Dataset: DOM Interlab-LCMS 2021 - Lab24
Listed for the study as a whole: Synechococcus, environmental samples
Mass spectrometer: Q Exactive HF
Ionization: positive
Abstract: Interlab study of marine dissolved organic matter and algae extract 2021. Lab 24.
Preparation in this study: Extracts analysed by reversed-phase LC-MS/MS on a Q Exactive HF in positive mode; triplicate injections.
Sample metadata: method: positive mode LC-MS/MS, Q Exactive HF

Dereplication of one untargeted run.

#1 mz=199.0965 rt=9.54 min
135.081 100 C9H11O+ (loss of CH2O2 + H2O)
199.097 91 precursor
163.075 89 C10H11O2+ (loss of 2 H2O)
153.091 57 C9H13O2+ (loss of CH2O2)
111.117 54 C8H15+ (loss of C2O4)
181.086 47 C10H13O3+ (loss of H2O)
69.070 47 C5H9+ (loss of C5H6O4)
93.070 43 C7H9+ (loss of C3H6O4)
139.076 31 C8H11O2+ (loss of C2H4O2)
121.065 25 C8H9O+ (loss of C2H6O3)
83.086 20 C6H11+ (loss of C4H4O4)
167.070 19 C9H11O3+ (loss of CH4O)
149.060 19 C9H9O2+ (loss of CH6O2)
97.065 18 C6H9O+ (loss of C4H6O3)
107.086 17 C8H11+ (loss of C2H4O4)
117.070 16 C9H9+ (loss of CH6O4)
111.081 16 C7H11O+ (loss of C3H4O3)
125.060 15 C7H9O2+ (loss of C3H6O2)
ID: Ion formula C10H15O4+; adduct and structure open. Confidence 1.00.

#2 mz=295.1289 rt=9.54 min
295.130 100 precursor
165.066 17 C8H9N2O2+ (loss of C6H10O3)
249.113 16
231.102 15
277.121 13
263.102 11 C13H15N2O4+ (loss of CH4O)
277.107 11
263.139 11
235.109 10 C12H15N2O3+ (loss of C2H4O2)
203.107 9 C13H15O2+ (loss of CH4N2O3)
189.091 9 C12H13O2+ (loss of C2H6N2O3)
235.097 9 C13H15O4+ (loss of CH4N2O)
278.104 9
277.156 8
175.076 8 C11H11O2+ (loss of C3H8N2O3)
161.097 7 C11H13O+ (loss of C3H6N2O4)
249.076 7 C13H13O5+ (loss of CH6N2)
207.102 7 C12H15O3+ (loss of C2H4N2O2)
ID: Ion C14H19N2O5+, likely [M+H]+ of C14H18N2O5; structure open. Confidence 0.83.
Candidates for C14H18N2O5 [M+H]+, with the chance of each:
- 0.20 NC(=O)CCC(NC(Cc1ccccc1)C(=O)O)C(=O)O
- 0.80 something else

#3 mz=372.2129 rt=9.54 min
130.086 100 C6H12NO2+
91.057 45
356.071 39
286.010 35
215.139 32 C10H19N2O3+ (loss of C7H11NO3)
70.065 21 C4H8N+
259.129 19 C11H19N2O5+ (loss of C6H11NO)
285.010 16
197.129 14 C10H17N2O2+ (loss of C7H13NO4)
215.994 12
92.057 11
337.128 10
354.115 10
183.113 9 C9H15N2O2+ (loss of C8H15NO4)
304.020 9
183.149 8 C10H19N2O+ (loss of C7H11NO5)
225.124 8 C11H17N2O3+ (loss of C6H13NO3)
170.117 8 C9H16NO2+
ID: Ion C17H30N3O6+, likely [M+H]+ of C17H29N3O6; structure open. Confidence 0.99.

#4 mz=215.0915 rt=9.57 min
127.112 100 C8H15O+ (loss of C2O4)
155.070 78 C8H11O3+ (loss of C2H4O2)
137.060 50 C8H9O2+ (loss of C2H6O3)
123.081 35 C8H11O+ (loss of C2H4O4)
109.101 35 C8H13+ (loss of C2H2O5)
165.055 31 C9H9O3+ (loss of CH6O2)
99.044 27 C5H7O2+ (loss of C5H8O3)
169.086 23 C9H13O3+ (loss of CH2O2)
183.065 22 C9H11O4+ (loss of CH4O)
109.065 21 C7H9O+ (loss of C3H6O4)
127.076 21 C7H11O2+ (loss of C3H4O3)
197.081 20 C10H13O4+ (loss of H2O)
215.091 20 precursor
85.028 20 C4H5O2+ (loss of C6H10O3)
95.049 17 C6H7O+ (loss of C4H8O4)
141.055 16 C7H9O3+ (loss of C3H6O2)
151.076 16 C9H11O2+ (loss of CH2O2 + H2O)
97.065 14 C6H9O+ (loss of C4H6O4)
ID: Ion formula C10H15O5+; adduct and structure open. Confidence 1.00.

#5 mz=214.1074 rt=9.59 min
164.071 100 C9H10NO2+ (loss of CH6O2)
136.076 69 C8H10NO+ (loss of C2H6O3)
165.055 59 C9H9O3+ (loss of CH7NO)
154.086 38 C8H12NO2+ (loss of C2H4O2)
182.081 36 C9H12NO3+ (loss of CH4O)
214.107 31 precursor
137.060 30 C8H9O2+ (loss of C2H7NO2)
197.081 29 C10H13O4+ (loss of NH3)
196.097 27 C10H14NO3+ (loss of H2O)
154.042 23
181.991 10
158.027 8
154.050 7 C7H8NO3+ (loss of C3H8O)
186.092 7
140.071 7 C7H10NO2+ (loss of C3H6O2)
141.001 6
95.049 6 C6H7O+ (loss of C4H9NO3)
156.102 5 C8H14NO2+ (loss of C2H2O2)
ID: Ion C10H16NO4+, likely [M+H]+ of C10H15NO4; structure open. Confidence 0.85.

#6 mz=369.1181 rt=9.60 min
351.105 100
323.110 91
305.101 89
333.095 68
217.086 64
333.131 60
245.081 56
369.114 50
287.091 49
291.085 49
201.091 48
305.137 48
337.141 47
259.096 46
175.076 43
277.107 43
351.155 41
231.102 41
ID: Not annotated.

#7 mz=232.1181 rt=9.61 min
168.066 100 C8H10NO3+ (loss of C2H8O2)
200.092 80 C9H14NO4+ (loss of CH4O)
215.092 78 C10H15O5+ (loss of NH3)
155.070 71 C8H11O3+ (loss of C2H7NO2)
183.065 63 C9H11O4+ (loss of CH7NO)
158.081 57 C7H12NO3+ (loss of C3H6O2)
186.128 48
140.071 44 C7H10NO2+ (loss of C3H8O3)
201.076 42 C9H13O5+ (loss of CH5N)
127.075 39 C7H11O2+ (loss of C3H7NO3)
126.055 31 C6H8NO2+ (loss of C4H10O3)
214.159 28
141.055 26 C7H9O3+ (loss of C3H9NO2)
99.044 24 C5H7O2+ (loss of C5H11NO3)
232.118 23 precursor
197.081 22 C10H13O4+ (loss of H2O + NH3)
60.045 21 C2H6NO+ (loss of C8H12O4)
137.060 21 C8H9O2+ (loss of C2H9NO3)
ID: Ion formula C10H18NO5+; adduct and structure open. Confidence 0.99.

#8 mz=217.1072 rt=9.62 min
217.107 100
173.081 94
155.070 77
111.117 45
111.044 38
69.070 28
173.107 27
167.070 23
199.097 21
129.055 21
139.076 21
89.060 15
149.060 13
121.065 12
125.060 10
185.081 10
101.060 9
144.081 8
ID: No confident match or formula.

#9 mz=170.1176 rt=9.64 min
112.076 100 C6H10NO+ (loss of C3H6O)
170.118 43 precursor
152.071 7
84.081 6 C5H10N+ (loss of C4H6O2)
110.060 5 C6H8NO+ (loss of C3H8O)
124.084 5
112.048 5
108.089 5
128.079 4
152.115 4
138.055 4
110.068 4
152.079 3
124.120 3
111.044 3
152.107 3
110.105 2
ID: Ion C9H16NO2+, likely [M+H]+ of C9H15NO2; structure open. Confidence 0.91.

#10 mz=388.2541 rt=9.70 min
89.060 100 C4H9O2+ (piece *CCOCCO)
133.086 91 C6H13O3+ (piece *CCOCCOCCO)
371.228 75 C16H35O9+ (loss of NH3)
177.112 42 C8H17O4+ (piece *CCOCCOCCOCCO)
221.139 7
327.202 5 C14H31O8+ (piece *OCCOCCOCCOCCOCCOCCOCCO)
283.176 5 C12H27O7+ (piece *OCCOCCOCCOCCOCCOCCO)
87.044 4
239.149 3
388.253 3 precursor
304.167 2
ID: C16H34O9, seen as [M+NH4]+; assigned to Octaethylene glycol, OCCOCCOCCOCCOCCOCCOCCOCCO. Confidence 0.92.
Candidates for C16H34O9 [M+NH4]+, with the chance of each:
- 0.92 Octaethylene glycol, OCCOCCOCCOCCOCCOCCOCCOCCO
- 0.08 something else

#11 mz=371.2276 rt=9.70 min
89.060 100 C4H9O2+ (piece *CCOCCO)
133.086 73 C6H13O3+ (piece *CCOCCOCCO)
177.112 24 C8H17O4+ (piece *CCOCCOCCOCCO)
371.227 18 precursor
285.010 13
355.070 11
91.057 10
87.044 3
283.175 3
327.202 3
107.070 3
73.047 3
221.138 2
299.062 2
ID: C16H34O9, seen as [M+H]+; assigned to Octaethylene glycol, OCCOCCOCCOCCOCCOCCOCCOCCO. Likely class: Organooxygen compounds. Confidence 0.90.
Candidates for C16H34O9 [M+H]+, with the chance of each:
- 0.90 Octaethylene glycol, OCCOCCOCCOCCOCCOCCOCCOCCO
- 0.10 something else

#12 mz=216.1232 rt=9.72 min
199.097 100 C10H15O4+ (loss of NH3)
181.086 53 C10H13O3+ (loss of H2O + NH3)
184.097 45 C9H14NO3+ (loss of CH4O)
156.102 29 C8H14NO2+ (loss of C2H4O2)
163.076 22 C10H11O2+ (loss of 2 H2O + NH3)
174.032 21
135.081 19 C9H11O+ (loss of CH7NO3)
156.066 19 C7H10NO3+ (loss of C3H8O)
153.091 18 C9H13O2+ (loss of CH5NO2)
142.086 17
184.133 13
142.050 12
156.074 11
139.076 11 C8H11O2+ (loss of C2H7NO2)
166.086 10 C9H12NO2+ (loss of CH6O2)
128.115 9
113.060 8 C6H9O2+ (loss of C4H9NO2)
198.149 8
ID: Ion formula C10H18NO4+; adduct and structure open. Confidence 1.00.

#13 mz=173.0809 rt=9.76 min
123.044 100 C7H7O2+ (loss of CH6O2)
127.075 94 C7H11O2+ (loss of CH2O2)
85.065 60 C5H9O+ (loss of C3H4O3)
113.060 52 C6H9O2+ (loss of C2H4O2)
95.049 37 C6H7O+ (loss of C2H6O3)
141.055 26 C7H9O3+ (loss of CH4O)
155.070 25 C8H11O3+ (loss of H2O)
159.065 22 C7H11O4+ (loss of CH2)
67.054 15 C5H7+ (loss of C3H6O4)
173.081 12 precursor
71.049 10 C4H7O+ (loss of C4H6O3)
79.054 9 C6H7+ (loss of C2H6O4)
109.101 4
95.086 3
99.044 2
155.107 2
109.065 2
ID: Ion formula C8H13O4+; adduct and structure open. Confidence 1.00.

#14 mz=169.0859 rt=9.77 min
169.086 100 precursor
111.044 63 C6H7O2+ (loss of C3H6O)
109.065 54 C7H9O+ (loss of C2H4O2)
107.086 51 C8H11+ (loss of CH2O3)
123.080 51 C8H11O+ (loss of CH2O2)
127.075 50 C7H11O2+ (loss of C2H2O)
151.112 31
151.075 29 C9H11O2+ (loss of H2O)
123.117 25
81.070 21 C6H9+ (loss of C3H4O3)
109.101 19
141.091 19 C8H13O2+ (loss of CO)
95.086 17 C7H11+ (loss of C2H2O3)
93.070 13 C7H9+ (loss of C2H4O3)
133.101 12
99.080 10 C6H11O+ (loss of C3H2O2)
69.034 9 C4H5O+ (loss of C5H8O2)
95.049 6 C6H7O+ (loss of C3H6O2)
ID: Ion formula C9H13O3+; adduct and structure open. Confidence 1.00.

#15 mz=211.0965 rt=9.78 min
211.095 100 precursor
151.075 61 C9H11O2+ (loss of C2H4O2)
165.091 43 C10H13O2+ (loss of CH2O2)
109.065 43 C7H9O+ (loss of C4H6O3)
105.034 42 C7H5O+ (loss of C4H10O3)
153.055 40 C8H9O3+ (loss of C3H6O)
193.086 26 C11H13O3+ (loss of H2O)
123.080 21 C8H11O+ (loss of C3H4O3)
95.086 17 C7H11+ (loss of C4H4O4)
109.101 17 C8H13+ (loss of C3H2O4)
95.049 16 C6H7O+ (loss of C5H8O3)
105.070 15 C8H9+ (loss of C3H6O4)
193.097 15
153.091 14 C9H13O2+ (loss of C2H2O2)
133.065 13 C9H9O+ (loss of C2H6O3)
179.070 13 C10H11O3+ (loss of CH4O)
81.034 13 C5H5O+ (loss of C6H10O3)
193.123 12
ID: Ion formula C11H15O4+; adduct and structure open. Confidence 1.00.

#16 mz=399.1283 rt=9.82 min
335.112 100 C17H19O7+ (loss of CH2O2 + H2O)
321.096 82
363.106 79
381.116 78
399.126 70 precursor
257.081 60 C15H13O4+ (loss of C3H10O6)
303.087 58 C16H15O6+ (loss of C2H8O4)
289.107 52 C16H17O5+ (loss of C2H6O5)
349.092 52 C17H17O8+ (loss of CH6O2)
353.123 48 C17H21O8+ (loss of CH2O2)
229.086 47 C14H13O3+ (loss of C4H10O7)
231.102 47 C14H15O3+ (loss of C4H8O7)
203.107 45 C13H15O2+ (loss of C5H8O8)
323.160 44
317.102 44 C17H17O6+ (loss of CH6O4)
271.097 43 C16H15O4+ (loss of C2H8O6)
275.091 41 C15H15O5+ (loss of C3H8O5)
243.102 40 C15H15O3+ (loss of C3H8O7)
ID: Ion C18H23O10+, likely [M+H]+ of C18H22O10; structure open. Confidence 0.94.

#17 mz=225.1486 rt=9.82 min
225.149 100 precursor
99.044 97 C5H7O2+ (loss of C8H14O)
183.138 87 C11H19O2+ (loss of C2H2O)
167.107 74 C10H15O2+ (loss of C3H6O)
123.080 50 C8H11O+ (loss of C5H10O2)
149.096 49 C10H13O+ (loss of C3H8O2)
107.086 47 C8H11+ (loss of C5H10O3)
109.065 44 C7H9O+ (loss of C6H12O2)
165.128 36 C11H17O+ (loss of C2H4O2)
207.102 27
207.138 26 C13H19O2+ (loss of H2O)
165.091 23 C10H13O2+ (loss of C3H8O)
121.101 23 C9H13+ (loss of C4H8O3)
123.117 22 C9H15+ (loss of C4H6O3)
151.075 22 C9H11O2+ (loss of C4H10O)
165.055 20
123.055 19
179.107 17 C11H15O2+ (loss of C2H6O)
ID: Ion formula C13H21O3+; adduct and structure open. Confidence 1.00.

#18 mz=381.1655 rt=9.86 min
381.166 100 precursor
164.071 82 C9H10NO2+
196.097 82 C10H14NO3+ (loss of C8H11NO4)
349.140 40 C17H21N2O6+ (loss of CH4O)
363.109 22
363.159 20
317.099 17
335.110 16
331.132 13
345.096 13
243.102 12 C15H15O3+ (loss of C3H10N2O4)
257.080 11 C15H13O4+ (loss of C3H12N2O3)
337.176 11 C17H25N2O5+ (loss of CO2)
349.103 11
168.066 11 C8H10NO3+
289.107 11 C16H17O5+ (loss of C2H8N2O2)
345.135 11
275.091 10 C15H15O5+ (loss of C3H10N2O2)
ID: Ion formula C18H25N2O7+; adduct and structure open. Another ion of the same compound would help confirm this. Confidence 0.96.

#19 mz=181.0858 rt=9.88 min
181.086 100 precursor
135.081 59 C9H11O+ (loss of CH2O2)
163.075 53 C10H11O2+ (loss of H2O)
123.081 45 C8H11O+ (loss of C2H2O2)
121.065 41 C8H9O+ (loss of C2H4O2)
93.070 28 C7H9+ (loss of C3H4O3)
107.086 25 C8H11+ (loss of C2H2O3)
153.091 22 C9H13O2+ (loss of CO)
139.075 21 C8H11O2+ (loss of C2H2O)
121.101 20
163.112 18
163.148 18
135.117 17
99.044 15 C5H7O2+ (loss of C5H6O)
153.055 15 C8H9O3+ (loss of C2H4)
95.049 15 C6H7O+ (loss of C4H6O2)
149.060 13 C9H9O2+ (loss of CH4O)
164.071 13
ID: Ion formula C10H13O3+; adduct and structure open. Confidence 1.00.

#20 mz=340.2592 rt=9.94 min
340.260 100 precursor
322.249 89 C18H32N3O2+ (loss of H2O)
209.165 40 C12H21N2O+ (loss of C6H13NO2)
227.176 22 C12H23N2O2+ (loss of C6H11NO)
114.091 11 C6H12NO+
96.081 8 C6H10N+
226.191 6 C12H24N3O+ (loss of C6H10O2)
113.107 4 C6H13N2+
ID: Ion formula C18H34N3O3+; adduct and structure open. Confidence 0.99.

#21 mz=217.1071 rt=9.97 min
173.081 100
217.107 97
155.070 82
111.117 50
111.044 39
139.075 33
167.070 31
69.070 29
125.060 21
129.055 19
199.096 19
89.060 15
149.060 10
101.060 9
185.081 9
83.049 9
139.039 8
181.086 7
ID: Not annotated.

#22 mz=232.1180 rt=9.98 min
215.092 100 C10H15O5+ (loss of NH3)
155.070 87 C8H11O3+ (loss of C2H7NO2)
183.065 78 C9H11O4+ (loss of CH7NO)
201.076 76 C9H13O5+ (loss of CH5N)
168.065 41 C8H10NO3+ (loss of C2H8O2)
197.081 36 C10H13O4+ (loss of H2O + NH3)
99.044 33 C5H7O2+ (loss of C5H11NO3)
165.055 33 C9H9O3+ (loss of CH9NO2)
200.092 29 C9H14NO4+ (loss of CH4O)
85.028 29 C4H5O2+ (loss of C6H13NO3)
137.060 27 C8H9O2+ (loss of C2H9NO3)
127.075 27 C7H11O2+ (loss of C3H7NO3)
197.117 27
117.055 22 C5H9O3+ (loss of C5H9NO2)
232.118 21 precursor
214.180 20
140.071 20
169.086 19 C9H13O3+ (loss of CH5NO2)
ID: Ion formula C10H18NO5+; adduct and structure open. Confidence 1.00.

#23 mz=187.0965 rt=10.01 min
127.075 100 C7H11O2+ (loss of C2H4O2)
95.049 30 C6H7O+ (loss of C3H8O3)
155.070 25 C8H11O3+ (loss of CH4O)
109.065 12 C7H9O+ (loss of C2H6O3)
169.086 10 C9H13O3+ (loss of H2O)
81.070 5 C6H9+ (loss of C3H6O4)
109.101 5 C8H13+ (loss of CH2O4)
85.065 4 C5H9O+ (loss of C4H6O3)
137.060 4
187.096 3 precursor
141.091 2
155.034 2
67.054 2
127.039 2
ID: Ion formula C9H15O4+; adduct and structure open. Confidence 1.00.

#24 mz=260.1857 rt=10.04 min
225.149 100 C13H21O3+ (loss of H2O + NH3)
123.080 51 C8H11O+ (loss of C5H15NO3)
99.044 41 C5H7O2+ (loss of C8H19NO2)
149.096 31 C10H13O+ (loss of C3H13NO3)
167.107 29 C10H15O2+ (loss of C3H11NO2)
183.138 29 C11H19O2+ (loss of C2H7NO2)
185.081 27
214.144 23 C11H20NO3+ (loss of C2H6O)
146.045 22
107.086 18 C8H11+ (loss of C5H15NO4)
125.096 18 C8H13O+ (loss of C5H13NO3)
109.101 17 C8H13+ (loss of C5H13NO4)
182.118 16 C10H16NO2+ (loss of C3H10O2)
260.185 16 precursor
200.128 16 C10H18NO3+ (loss of C3H8O)
173.117 13 C9H17O3+ (loss of C4H9NO)
207.138 13 C13H19O2+ (loss of 2 H2O + NH3)
165.127 12 C11H17O+ (loss of C2H9NO3)
ID: Ion formula C13H26NO4+; adduct and structure open. Confidence 0.99.

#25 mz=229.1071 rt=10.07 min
151.076 100 C9H11O2+ (loss of C2H6O3)
165.091 62 C10H13O2+ (loss of CH2O2 + H2O)
169.086 60 C9H13O3+ (loss of C2H4O2)
123.081 58 C8H11O+ (loss of C3H6O4)
179.070 52 C10H11O3+ (loss of CH6O2)
211.097 51 C11H15O4+ (loss of H2O)
197.081 45 C10H13O4+ (loss of CH4O)
105.070 41 C8H9+ (loss of C3H8O5)
133.065 35 C9H9O+ (loss of C2H8O4)
141.091 32 C8H13O2+ (loss of C3H4O3)
215.049 32
183.102 32 C10H15O3+ (loss of CH2O2)
109.065 32 C7H9O+ (loss of C4H8O4)
193.086 25 C11H13O3+ (loss of 2 H2O)
95.086 24 C7H11+ (loss of C4H6O5)
137.060 22 C8H9O2+ (loss of C3H8O3)
161.060 20 C10H9O2+ (loss of CH8O3)
229.107 19 precursor
ID: Ion C11H17O5+, likely [M+H]+ of C11H16O5; structure open. Confidence 0.97.

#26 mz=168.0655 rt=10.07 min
140.071 100 C7H10NO2+ (loss of CO)
168.066 44 precursor
69.070 42 C5H9+ (loss of C3HNO3)
112.076 13 C6H10NO+ (loss of C2O2)
150.092 10
97.065 8 C6H9O+ (loss of C2HNO2)
150.055 6 C8H8NO2+ (loss of H2O)
70.065 5 C4H8N+ (loss of C4H2O3)
108.044 4 C6H6NO+ (loss of C2H4O2)
95.049 4
89.060 3
151.096 3
141.055 3
126.055 3
123.044 3
149.961 2
ID: Ion formula C8H10NO3+; adduct and structure open. Confidence 0.96.

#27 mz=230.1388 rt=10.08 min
213.112 100 C11H17O4+ (loss of NH3)
195.102 68 C11H15O3+ (loss of H2O + NH3)
177.091 55 C11H13O2+ (loss of 2 H2O + NH3)
99.044 32 C5H7O2+ (loss of C6H13NO2)
170.081 31 C8H12NO3+ (loss of C3H8O)
198.076 28
149.096 26 C10H13O+ (loss of CH7NO3)
156.066 19 C7H10NO3+ (loss of C4H10O)
153.091 16 C9H13O2+ (loss of C2H7NO2)
95.049 10 C6H7O+ (loss of C5H13NO3)
135.081 10 C9H11O+ (loss of C2H9NO3)
91.054 9 C7H7+ (loss of C4H13NO4)
138.055 9
166.050 9
230.139 9 precursor
152.079 8
198.113 8 C10H16NO3+ (loss of CH4O)
131.086 8 C10H11+ (loss of CH9NO4)
ID: Ion formula C11H20NO4+; adduct and structure open. Confidence 1.00.

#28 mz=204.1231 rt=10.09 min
127.075 100 C7H11O2+ (loss of C2H7NO2)
155.070 95 C8H11O3+ (loss of CH7NO)
169.086 52 C9H13O3+ (loss of H2O + NH3)
95.049 37 C6H7O+ (loss of C3H11NO3)
187.097 9 C9H15O4+ (loss of NH3)
109.065 8 C7H9O+ (loss of C2H9NO3)
137.060 4 C8H9O2+ (loss of CH9NO2)
126.063 3
154.058 3
81.070 2
ID: Ion formula C9H18NO4+; adduct and structure open. Confidence 1.00.

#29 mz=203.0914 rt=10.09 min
125.060 100 C7H9O2+ (loss of C2H6O3)
153.055 69 C8H9O3+ (loss of CH6O2)
111.044 28 C6H7O2+ (loss of C3H8O3)
171.065 15 C8H11O4+ (loss of CH4O)
143.070 15 C7H11O3+ (loss of C2H4O2)
97.065 14 C6H9O+ (loss of C3H6O4)
161.096 13
135.044 13 C8H7O2+ (loss of CH8O3)
157.086 10 C8H13O3+ (loss of CH2O2)
117.055 8 C5H9O3+ (loss of C4H6O2)
167.071 6 C9H11O3+ (loss of 2 H2O)
185.081 5 C9H13O4+ (loss of H2O)
73.065 5 C4H9O+ (loss of C5H6O4)
167.107 5
139.076 4 C8H11O2+ (loss of CH2O2 + H2O)
107.049 3
83.049 3
157.101 3
ID: Ion formula C9H15O5+; adduct and structure open. Confidence 1.00.
